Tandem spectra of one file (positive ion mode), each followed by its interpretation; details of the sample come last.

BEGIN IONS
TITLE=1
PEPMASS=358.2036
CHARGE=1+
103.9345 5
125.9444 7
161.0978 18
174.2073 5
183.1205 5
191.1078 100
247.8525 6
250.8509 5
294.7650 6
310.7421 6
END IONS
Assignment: Ion formula C21H28NO4+; adduct and structure open. Estimated probability 1.00. tR 4.3 min.
Peak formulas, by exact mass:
- 161.0978 C11H13O+
- 191.1078 C12H15O2+

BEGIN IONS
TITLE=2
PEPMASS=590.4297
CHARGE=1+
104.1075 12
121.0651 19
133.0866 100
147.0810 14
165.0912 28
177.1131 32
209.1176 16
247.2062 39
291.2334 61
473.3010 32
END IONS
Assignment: Ion formula C31H60NO9+; adduct and structure open. Estimated probability 0.99. tR 10.3 min.
Peak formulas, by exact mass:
- 121.0651 C8H9O+
- 147.0810 C10H11O+
- 165.0912 C10H13O2+
- 209.1176 C12H17O3+
- 247.2062 C17H27O+
- 291.2334 C19H31O2+
- 473.3010 C24H43NO8+•

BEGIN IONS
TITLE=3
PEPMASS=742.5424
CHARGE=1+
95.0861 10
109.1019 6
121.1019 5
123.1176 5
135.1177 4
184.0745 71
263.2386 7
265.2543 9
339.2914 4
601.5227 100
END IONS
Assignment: Ion formula C41H77NO8P+; adduct and structure open. Class: Glycerophospholipids. Estimated probability 1.00. tR 19.7 min.
Peak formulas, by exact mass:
- 95.0861 C7H11+
- 109.1019 C8H13+
- 121.1019 C9H13+
- 123.1176 C9H15+
- 135.1177 C10H15+
- 184.0745 C5H15NO4P+
- 263.2386 C18H31O+
- 265.2543 C18H33O+
- 601.5227 C39H69O4+

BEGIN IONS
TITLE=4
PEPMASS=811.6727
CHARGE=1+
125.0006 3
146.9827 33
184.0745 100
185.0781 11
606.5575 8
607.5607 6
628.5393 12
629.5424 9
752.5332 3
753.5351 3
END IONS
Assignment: [M+H]+ of SM 42:3;O2, C47H91N2O6P. Estimated probability 0.97. tR 22.4 min.
Peak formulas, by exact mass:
- 184.0745 C5H15NO4P+
- 629.5424 C36H74N2O4P+

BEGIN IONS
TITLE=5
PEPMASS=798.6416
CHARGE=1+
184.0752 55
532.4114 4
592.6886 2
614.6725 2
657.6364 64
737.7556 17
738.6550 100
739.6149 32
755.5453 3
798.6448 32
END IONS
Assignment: ether phosphatidylcholine; PC O-38:3; C46H88NO7P; [M+H]+. tR 23.0 min.
Peak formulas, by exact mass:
- 184.0752 C5H15NO4P+
- 657.6364 C41H86O3P+
- 798.6448 C46H89NO7P+ precursor

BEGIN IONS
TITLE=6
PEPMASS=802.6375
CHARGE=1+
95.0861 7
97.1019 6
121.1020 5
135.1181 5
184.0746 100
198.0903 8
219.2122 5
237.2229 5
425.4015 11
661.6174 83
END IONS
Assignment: Ion formula C45H89NO8P+; adduct and structure open. Class: Glycerophospholipids. Estimated probability 0.99. tR 24.7 min.
Peak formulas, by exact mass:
- 95.0861 C7H11+
- 97.1019 C7H13+
- 121.1020 C9H13+
- 135.1181 C10H15+
- 184.0746 C5H15NO4P+
- 198.0903 C6H17NO4P+
- 219.2122 C16H27+
- 237.2229 C16H29O+
- 425.4015 C27H53O3+
- 661.6174 C43H81O4+

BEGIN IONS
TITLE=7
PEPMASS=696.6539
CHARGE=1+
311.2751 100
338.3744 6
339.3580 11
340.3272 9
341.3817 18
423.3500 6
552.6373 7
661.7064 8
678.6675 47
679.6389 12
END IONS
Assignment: Ion formula C43H86NO5+; adduct and structure open. Estimated probability 0.97. tR 26.0 min.
Peak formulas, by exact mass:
- 311.2751 C23H35+

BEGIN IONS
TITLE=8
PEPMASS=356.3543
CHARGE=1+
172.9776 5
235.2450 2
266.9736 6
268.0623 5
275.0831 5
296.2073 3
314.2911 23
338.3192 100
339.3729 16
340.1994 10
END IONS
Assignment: Ion formula C22H46NO2+; adduct and structure open. Estimated probability 0.96. tR 26.3 min.

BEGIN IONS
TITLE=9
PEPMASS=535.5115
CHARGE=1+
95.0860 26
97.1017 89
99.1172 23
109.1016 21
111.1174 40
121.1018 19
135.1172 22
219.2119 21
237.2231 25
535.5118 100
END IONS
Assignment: Best ion formula, uncertain: C35H67O3+. Estimated probability 0.58. tR 28.6 min.
Peak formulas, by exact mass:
- 95.0860 C7H11+
- 97.1017 C7H13+
- 99.1172 C7H15+
- 109.1016 C8H13+
- 111.1174 C8H15+
- 121.1018 C9H13+
- 135.1172 C10H15+
- 219.2119 C16H27+
- 237.2231 C16H29O+
- 535.5118 C35H67O3+ precursor

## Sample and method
Organism or sample type: Homo sapiens
Acquired on: LTQ Orbitrap Velos
Study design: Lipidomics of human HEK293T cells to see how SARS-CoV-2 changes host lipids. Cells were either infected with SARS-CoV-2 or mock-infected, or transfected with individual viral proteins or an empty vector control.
Sample metadata: treatment: viral protein orf7a plasmid; strain: HEK293T; time: 48 h; material: cells
Project: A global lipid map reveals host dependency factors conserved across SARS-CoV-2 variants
